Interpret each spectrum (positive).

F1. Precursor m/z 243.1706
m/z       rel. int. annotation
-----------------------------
100.1121  53        C6H14N+
111.0441  25        C6H7O2+
112.0757  21        C6H10NO+
114.0915  66        C6H12NO+
116.1071  111       C6H14NO+
133.1339  29        C6H17N2O+
140.0706  27        C7H10NO2+
142.1224  18        C8H16NO+
167.1181  55        C9H15N2O+ loss of C3H8O2
168.1021  433       C9H14NO2+ loss of C3H9NO
186.1131  40        C9H16NO3+ loss of C3H7N
225.1599  235       C12H21N2O2+ loss of H2O
226.1074  38
243.1706  999       precursor
-> Best ion formula, uncertain: C12H23N2O3+. Confidence 0.84. It comes off at 2.3 min.

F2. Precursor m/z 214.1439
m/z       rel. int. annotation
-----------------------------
86.0966   614       C5H12N+
95.0489   86        C6H7O+
107.0853  59        C8H11+
110.0599  68        C6H8NO+
111.0439  86        C6H7O2+
112.0756  83        C6H10NO+
124.0752  58        C7H10NO+ loss of C4H10O2
125.0593  54        C7H9O2+ loss of C4H11NO
128.0712  139       C6H10NO2+ loss of C5H10O
136.1118  68        C9H14N+ loss of C2H6O3
140.0704  113       C7H10NO2+ loss of C4H10O
154.0860  57        C8H12NO2+ loss of C3H8O
168.1385  258       C10H18NO+ loss of CH2O2
186.1492  232       C10H20NO2+ loss of CO
196.0235  70
196.0970  125
196.1331  639       C11H18NO2+ loss of H2O
214.1431  999       precursor
-> Ion formula C11H20NO3+; adduct and structure open. Confidence 1.00. It comes off at 2.4 min.

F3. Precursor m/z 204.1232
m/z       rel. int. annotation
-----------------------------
81.0701   343       C6H9+
88.0758   72
97.0649   90        C6H9O+
99.0805   161       C6H11O+
109.0649  273       C7H9O+ loss of C2H9NO3
112.0394  62
115.0391  141       C5H7O3+ loss of C4H11NO
123.0805  157       C8H11O+ loss of CH7NO3
126.0914  620
127.0754  179       C7H11O2+ loss of C2H7NO2
129.0911  151       C7H13O2+ loss of C2H5NO2
141.0911  999       C8H13O2+ loss of CH5NO2
151.0756  363       C9H11O2+ loss of 2 H2O + NH3
154.0864  481       C8H12NO2+ loss of CH6O2
158.1176  83        C8H16NO2+ loss of CH2O2
169.0861  773       C9H13O3+ loss of H2O + NH3
187.0966  343       C9H15O4+ loss of NH3
204.1229  243       precursor
-> Ion formula C9H18NO4+; adduct and structure open. Confidence 1.00. It comes off at 2.4 min.

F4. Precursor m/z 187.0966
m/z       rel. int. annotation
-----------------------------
79.0544   62        C6H7+
81.0701   626       C6H9+
95.0857   190       C7H11+ loss of C2H4O4
97.0649   103       C6H9O+ loss of C3H6O3
99.0441   48        C5H7O2+ loss of C4H8O2
99.0806   453       C6H11O+ loss of C3H4O3
105.0701  52        C8H9+ loss of CH6O4
109.0649  367       C7H9O+ loss of C2H6O3
111.0441  72        C6H7O2+ loss of C3H8O2
114.0916  82
123.0805  310       C8H11O+ loss of CH2O2 + H2O
127.0755  291       C7H11O2+ loss of C2H4O2
141.0911  999       C8H13O2+ loss of CH2O2
151.0756  176       C9H11O2+ loss of 2 H2O
158.0602  78
163.9404  59
169.0861  299       C9H13O3+ loss of H2O
169.1064  40
-> Ion formula C9H15O4+; adduct and structure open. Confidence 1.00. It comes off at 2.4 min.

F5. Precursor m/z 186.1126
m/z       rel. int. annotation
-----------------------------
85.0649   96        C5H9O+
88.0758   77        C4H10NO+ loss of C5H6O2
93.0701   68        C7H9+ loss of C2H7NO3
97.0649   103       C6H9O+ loss of C3H7NO2
99.0441   120       C5H7O2+ loss of C4H9NO
111.0805  569       C7H11O+ loss of C2H5NO2
113.0598  65        C6H9O2+ loss of C3H7NO
126.0915  83        C7H12NO+ loss of C2H4O2
137.0598  184       C8H9O2+ loss of CH7NO
155.0704  144       C8H11O3+ loss of CH5N
168.1021  999       C9H14NO2+ loss of H2O
186.1126  893       precursor
-> Ion formula C9H16NO3+; adduct and structure open. Confidence 1.00. It comes off at 2.5 min.

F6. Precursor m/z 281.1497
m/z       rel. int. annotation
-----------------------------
96.0808   13        C6H10N+
124.0758  123       C7H10NO+
136.0619  63
140.0706  13        C7H10NO2+
162.0412  56
165.0774  12
176.1077  45        C11H14NO+
192.1030  12        C11H14NO2+ loss of C3H7NO2
194.1180  17        C11H16NO2+ loss of C3H5NO2
224.1288  31        C12H18NO3+ loss of C2H3NO
235.1071  15        C12H15N2O3+ loss of C2H6O
235.1451  26        C13H19N2O2+ loss of CH2O2
245.1287  172       C14H17N2O2+ loss of 2 H2O
253.1547  21        C13H21N2O3+ loss of CO
263.1031  44
263.1391  224       C14H19N2O3+ loss of H2O
264.1237  26        C14H18NO4+ loss of NH3
281.1499  999       precursor
-> Best ion formula, uncertain: C14H21N2O4+. Confidence 0.57. It comes off at 2.5 min.

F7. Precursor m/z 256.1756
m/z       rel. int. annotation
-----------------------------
89.0598   999       C4H9O2+ (*CCOCCO)
133.0860  739       C6H13O3+ (*CCOCCOCCO)
151.0966  68        C6H15O4+ (*OCCOCCOCCO)
177.1123  100       C8H17O4+ (*CCOCCOCCOCCO)
195.1228  51        C8H19O5+ (*OCCOCCOCCOCCO)
239.1492  916       C10H23O6+ loss of NH3
-> Best structure, with high confidence: pentaethylene glycol, OCCOCCOCCOCCOCCO (C10H22O6, [M+NH4]+). Confidence 0.91. It comes off at 2.5 min.
Candidates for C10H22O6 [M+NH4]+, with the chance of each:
pentaethylene glycol, OCCOCCOCCOCCOCCO 0.91
other 0.09

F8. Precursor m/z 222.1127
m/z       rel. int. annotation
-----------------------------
147.0680  142       C9H9NO+•
148.0755  41        C9H10NO+ loss of C3H6O2
161.0837  59
163.0368  127
168.1135  38
176.1072  629       C11H14NO+ loss of CH2O2
204.1022  839       C12H14NO2+ loss of H2O
222.1127  999       precursor
-> Ion C12H16NO3+, likely [M+H]+ of C12H15NO3; structure open. Confidence 0.91. It comes off at 2.5 min.

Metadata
Source given for the study: environmental samples
Instrument: Q Exactive
Study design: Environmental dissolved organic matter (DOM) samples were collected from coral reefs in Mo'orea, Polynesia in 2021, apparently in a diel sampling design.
Material: reef water dissolved organic matter
Setting: coral reef
Study: Moorea2021 Diel PearlJam Recharge
